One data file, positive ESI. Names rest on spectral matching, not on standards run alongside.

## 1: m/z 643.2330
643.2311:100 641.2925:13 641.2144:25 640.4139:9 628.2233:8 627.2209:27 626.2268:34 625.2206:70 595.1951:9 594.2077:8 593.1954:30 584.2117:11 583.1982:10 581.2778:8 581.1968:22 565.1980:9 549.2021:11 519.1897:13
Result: Formula C28H32ClFN10O5 ([M+H]+), rings plus double bonds: 17. No structure assigned. Eluted at 3.9 min.
Annotated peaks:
- 643.2311: C28H33ClFN10O5+ precursor
- 625.2206: C28H31ClFN10O4+ loss of H2O
- 595.1951: C26H28ClN10O5+ loss of C2H5F
- 594.2077: C28H31ClN8O5+•
- 593.1954: C27H27ClFN10O3+ loss of CH6O2
- 584.2117: C26H31ClN9O5+ loss of C2H2FN
- 583.1982: C27H29ClFN8O4+ loss of CH4N2O

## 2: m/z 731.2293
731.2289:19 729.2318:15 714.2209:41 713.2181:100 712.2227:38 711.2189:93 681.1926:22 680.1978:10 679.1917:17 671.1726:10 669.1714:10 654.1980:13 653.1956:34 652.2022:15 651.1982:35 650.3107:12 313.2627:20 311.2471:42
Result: Ion C36H38BrF2N8O2+; neutral C36H37BrF2N8O2, RDBE 21; structure open. Eluted at 6.7 min.
Annotated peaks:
- 731.2289: C36H38BrF2N8O2+ precursor
- 713.2181: C36H36BrF2N8O+ loss of H2O
- 711.2189: C36H37BrFN8O2+ loss of HF
- 679.1917: C35H33BrFN8O+ loss of CH5FO
- 669.1714: C33H31BrFN8O2+ loss of C3H7F

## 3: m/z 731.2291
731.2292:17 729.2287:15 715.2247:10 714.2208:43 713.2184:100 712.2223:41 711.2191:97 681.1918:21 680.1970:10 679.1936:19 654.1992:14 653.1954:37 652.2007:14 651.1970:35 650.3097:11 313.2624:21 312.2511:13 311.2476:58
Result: Best formula C31H33ClF2N10O7 as [M+H]+; not identified further. Eluted at 6.7 min.
Annotated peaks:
- 731.2292: C31H34ClF2N10O7+ precursor
- 713.2184: C31H32ClF2N10O6+ loss of H2O
- 711.2191: C31H33ClFN10O7+ loss of HF
- 681.1918: C30H28ClF2N10O5+ loss of CH6O2
- 653.1954: C29H28ClF2N10O4+ loss of C2H6O3
- 651.1970: C29H29ClFN10O5+ loss of C2H5FO2

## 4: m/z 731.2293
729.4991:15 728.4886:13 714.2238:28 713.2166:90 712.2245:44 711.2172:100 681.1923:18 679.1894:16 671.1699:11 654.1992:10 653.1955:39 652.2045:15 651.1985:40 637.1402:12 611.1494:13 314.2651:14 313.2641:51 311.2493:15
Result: Ion C31H36FN8O10S+; neutral C31H35FN8O10S, RDBE 18; structure open. Eluted at 6.8 min.
Annotated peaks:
- 714.2238: C31H35FN8O9S+•
- 713.2166: C31H34FN8O9S+ loss of H2O
- 712.2245: C31H36N8O10S+•
- 711.2172: C31H35N8O10S+ loss of HF

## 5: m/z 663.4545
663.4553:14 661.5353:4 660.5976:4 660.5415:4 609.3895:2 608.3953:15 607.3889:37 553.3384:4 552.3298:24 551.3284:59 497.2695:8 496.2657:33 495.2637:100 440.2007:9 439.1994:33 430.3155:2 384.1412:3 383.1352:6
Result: Neutral formula C42H63O4P ([M+H]+); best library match Tris(2,4-di-tert-butylphenyl)phosphate, SMILES CC(C)(C)c1ccc(OP(=O)(Oc2ccc(C(C)(C)C)cc2C(C)(C)C)Oc2ccc(C(C)(C)C)cc2C(C)(C)C)c(C(C)(C)C)c1. Class: Organic phosphoric acids and derivatives. Eluted at 8.0 min.
Annotated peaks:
- 663.4553: C42H64O4P+ precursor
- 607.3889: C38H56O4P+ loss of C4H8
- 551.3284: C34H48O4P+

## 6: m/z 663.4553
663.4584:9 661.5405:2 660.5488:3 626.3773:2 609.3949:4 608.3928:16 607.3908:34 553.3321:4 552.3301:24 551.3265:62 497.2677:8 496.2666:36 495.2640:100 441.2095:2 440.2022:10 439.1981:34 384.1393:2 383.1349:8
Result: C42H63O4P, seen as [M+H]+. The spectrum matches Tris(2,4-di-tert-butylphenyl)phosphate, CC(C)(C)c1ccc(OP(=O)(Oc2ccc(C(C)(C)C)cc2C(C)(C)C)Oc2ccc(C(C)(C)C)cc2C(C)(C)C)c(C(C)(C)C)c1 (MSI level 2). Compound class: Organic acids and derivatives > Organic phosphoric acids and derivatives. Eluted at 8.1 min.
Annotated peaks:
- 663.4584: C42H64O4P+ precursor
- 607.3908: C38H56O4P+ loss of C4H8
- 551.3265: C34H48O4P+
- 495.2640: C30H40O4P+

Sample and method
Species: Moorena bouillonii
Acquired on: impact HD
Study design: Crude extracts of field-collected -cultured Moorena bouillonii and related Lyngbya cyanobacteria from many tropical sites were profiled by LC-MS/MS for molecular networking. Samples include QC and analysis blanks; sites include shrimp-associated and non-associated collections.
Latitude and longitude as deposited: 13.44 N, 144.64 E
Setting: Guam
Material: cyanobacterial biomass
Shrimp association: shrimp
Extract: dichloromethane-methanol (2:1)
Data set: Moorena bouillonii extracts
Accession: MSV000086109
